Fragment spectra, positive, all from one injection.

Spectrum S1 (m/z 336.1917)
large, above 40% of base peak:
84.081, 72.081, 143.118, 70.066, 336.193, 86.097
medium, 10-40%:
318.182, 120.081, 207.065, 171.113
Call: Best ion formula, uncertain: C17H26N3O4+. (p = 0.50). Observed at 151 s.
Assigned peaks: 70.066 C4H8N+; 72.081 C4H10N+; 84.081 C5H10N+; 86.097 C5H12N+; 120.081 C8H10N+; 143.118 C7H15N2O+; 171.113 C8H15N2O2+; 207.065 C11H11O4+; 318.182 C17H24N3O3+; 336.193 C17H26N3O4+ precursor

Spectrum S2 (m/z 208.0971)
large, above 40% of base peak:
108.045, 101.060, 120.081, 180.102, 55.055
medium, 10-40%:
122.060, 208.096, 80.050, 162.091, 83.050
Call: Ion formula C11H14NO3+; adduct and structure open. (p = 0.99). Observed at 153 s.
Assigned peaks: 55.055 C4H7+; 80.050 C5H6N+; 83.050 C5H7O+; 101.060 C5H9O2+; 108.045 C6H6NO+; 120.081 C8H10N+; 122.060 C7H8NO+; 162.091 C10H12NO+; 180.102 C10H14NO2+; 208.096 C11H14NO3+ precursor
Ranked candidates: 5-[2-formyl-5-(hydroxymethyl)pyrrol-1-yl]pentanoic acid, O=Cc1ccc(CO)n1CCCCC(=O)O as [M+H-H2O]+ (in silico): 0.06; CC(C)C1C(=O)OCc2ccc(C=O)n21 as [M+H]+: 0.06; CC(CC(=O)O)Cn1c(C=O)ccc1CO as [M+H-H2O]+ (in silico): 0.03; something else: 0.85

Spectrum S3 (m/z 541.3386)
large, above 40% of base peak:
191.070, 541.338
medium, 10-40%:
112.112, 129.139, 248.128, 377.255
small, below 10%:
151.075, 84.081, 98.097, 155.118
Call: Likely formula C30H44N4O5 ([M+H]+, ion C30H45N4O5+). (p = 0.90). Observed at 154 s.
Assigned peaks: 84.081 C5H10N+; 98.097 C6H12N+; 112.112 C7H14N+; 129.139 C7H17N2+; 151.075 C9H11O2+; 155.118 C8H15N2O+; 191.070 C11H11O3+; 248.128 C14H18NO3+; 377.255 C20H33N4O3+; 541.338 C30H45N4O5+ precursor

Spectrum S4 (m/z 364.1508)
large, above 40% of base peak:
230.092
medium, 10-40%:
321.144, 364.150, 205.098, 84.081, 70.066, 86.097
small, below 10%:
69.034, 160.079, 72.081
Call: Ion formula C20H23NNaO4+; adduct and structure open. This ion alone may not settle the call. (p = 0.94). Observed at 155 s.
Assigned peaks: 69.034 C4H5O+; 70.066 C4H8N+; 72.081 C4H10N+; 84.081 C5H10N+; 86.097 C5H12N+; 230.092 C12H15NaO3+•; 364.150 C20H23NNaO4+ precursor

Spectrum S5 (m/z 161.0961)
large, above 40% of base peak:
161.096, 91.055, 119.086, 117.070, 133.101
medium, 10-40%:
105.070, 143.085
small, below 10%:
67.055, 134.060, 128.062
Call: Ion formula C11H13O+; adduct and structure open. (p = 1.00). Observed at 163 s.
Assigned peaks: 67.055 C5H7+; 91.055 C7H7+; 105.070 C8H9+; 117.070 C9H9+; 119.086 C9H11+; 128.062 C10H8+•; 133.101 C10H13+; 143.085 C11H11+; 161.096 C11H13O+ precursor

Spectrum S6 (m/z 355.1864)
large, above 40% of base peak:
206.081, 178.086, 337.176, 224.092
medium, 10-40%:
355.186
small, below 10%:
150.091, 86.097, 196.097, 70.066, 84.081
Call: Best ion formula, uncertain: C17H27N2O6+. (p = 0.54). Observed at 164 s.
Assigned peaks: 70.066 C4H8N+; 84.081 C5H10N+; 86.097 C5H12N+; 150.091 C9H12NO+; 178.086 C10H12NO2+; 196.097 C10H14NO3+; 206.081 C11H12NO3+; 224.092 C11H14NO4+; 337.176 C17H25N2O5+; 355.186 C17H27N2O6+ precursor

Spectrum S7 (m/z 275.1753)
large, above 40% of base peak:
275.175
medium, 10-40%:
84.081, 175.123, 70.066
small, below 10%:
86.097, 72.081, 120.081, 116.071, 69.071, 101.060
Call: Best ion formula, uncertain: C16H23N2O2+. This ion alone may not settle the call. (p = 0.72). Observed at 165 s.
Assigned peaks: 69.071 C5H9+; 70.066 C4H8N+; 72.081 C4H10N+; 84.081 C5H10N+; 86.097 C5H12N+; 101.060 C5H9O2+; 116.071 C5H10NO2+; 120.081 C8H10N+; 175.123 C11H15N2+; 275.175 C16H23N2O2+ precursor

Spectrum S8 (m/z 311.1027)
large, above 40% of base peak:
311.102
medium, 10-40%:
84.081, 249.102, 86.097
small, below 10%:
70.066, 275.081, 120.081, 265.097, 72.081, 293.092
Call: Ion C17H15N2O4+; neutral C17H14N2O4, RDBE 12; structure open. Observed at 167 s.
Assigned peaks: 70.066 C4H8N+; 120.081 C8H10N+; 249.102 C16H13N2O+; 265.097 C16H13N2O2+; 275.081 C17H11N2O2+; 293.092 C17H13N2O3+; 311.102 C17H15N2O4+ precursor

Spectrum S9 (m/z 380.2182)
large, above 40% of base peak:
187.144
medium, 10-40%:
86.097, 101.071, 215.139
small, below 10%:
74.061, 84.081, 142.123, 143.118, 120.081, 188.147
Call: Likely formula C19H29N3O5 ([M+H]+, ion C19H30N3O5+). (p = 1.00). Observed at 170 s.
Assigned peaks: 74.061 C3H8NO+; 84.081 C5H10N+; 86.097 C5H12N+; 101.071 C4H9N2O+; 120.081 C8H10N+; 142.123 C8H16NO+; 143.118 C7H15N2O+; 187.144 C9H19N2O2+; 215.139 C10H19N2O3+
Ranked candidates for C19H29N3O5 [M+H]+: Thr-Ile-Phe, CCC(C)C(NC(=O)C(N)C(C)O)C(=O)NC(Cc1ccccc1)C(=O)O: 0.44; Thr-Leu-Phe, CC(C)CC(NC(=O)C(N)C(C)O)C(=O)NC(Cc1ccccc1)C(=O)O: 0.07; something else: 0.49

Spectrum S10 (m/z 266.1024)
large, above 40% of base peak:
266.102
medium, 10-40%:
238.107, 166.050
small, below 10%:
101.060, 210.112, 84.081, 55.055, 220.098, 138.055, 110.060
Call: Ion formula C13H16NO5+; adduct and structure open. (p = 0.92). Observed at 171 s.
Assigned peaks: 55.055 C4H7+; 84.081 C5H10N+; 101.060 C5H9O2+; 110.060 C6H8NO+; 138.055 C7H8NO2+; 166.050 C8H8NO3+; 210.112 C11H16NO3+; 220.098 C12H14NO3+; 238.107 C12H16NO4+; 266.102 C13H16NO5+ precursor

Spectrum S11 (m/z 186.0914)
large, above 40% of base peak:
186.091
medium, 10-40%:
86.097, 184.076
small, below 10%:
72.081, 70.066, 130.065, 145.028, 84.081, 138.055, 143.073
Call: The ion is best explained as C12H12NO+. Observed at 172 s.
Assigned peaks: 70.066 C4H8N+; 130.065 C9H8N+; 143.073 C10H9N+•; 186.091 C12H12NO+ precursor

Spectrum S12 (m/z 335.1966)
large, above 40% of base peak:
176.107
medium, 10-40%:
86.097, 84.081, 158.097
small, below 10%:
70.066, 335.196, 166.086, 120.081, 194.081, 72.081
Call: Formula only (level 4): C18H26N2O4, [M+H]+. Observed at 172 s.
Assigned peaks: 70.066 C4H8N+; 72.081 C4H10N+; 84.081 C5H10N+; 86.097 C5H12N+; 120.081 C8H10N+; 158.097 C11H12N+; 166.086 C9H12NO2+; 176.107 C11H14NO+; 194.081 C10H12NO3+; 335.196 C18H27N2O4+ precursor

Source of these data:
Source: Rattus norvegicus
MS platform: Q Exactive
Latitude and longitude as deposited: 42.06 N, 87.67 W
Extract: methanol-water methanol-water (1:1)
Method: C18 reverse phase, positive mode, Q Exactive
Material: feces
Strain: Sprague Dawley
Time: time point 1
Treatment: prebiotic diet (GOS and polydextrose)
Dataset: ONR Primary - Stool and Plasma
Keywords: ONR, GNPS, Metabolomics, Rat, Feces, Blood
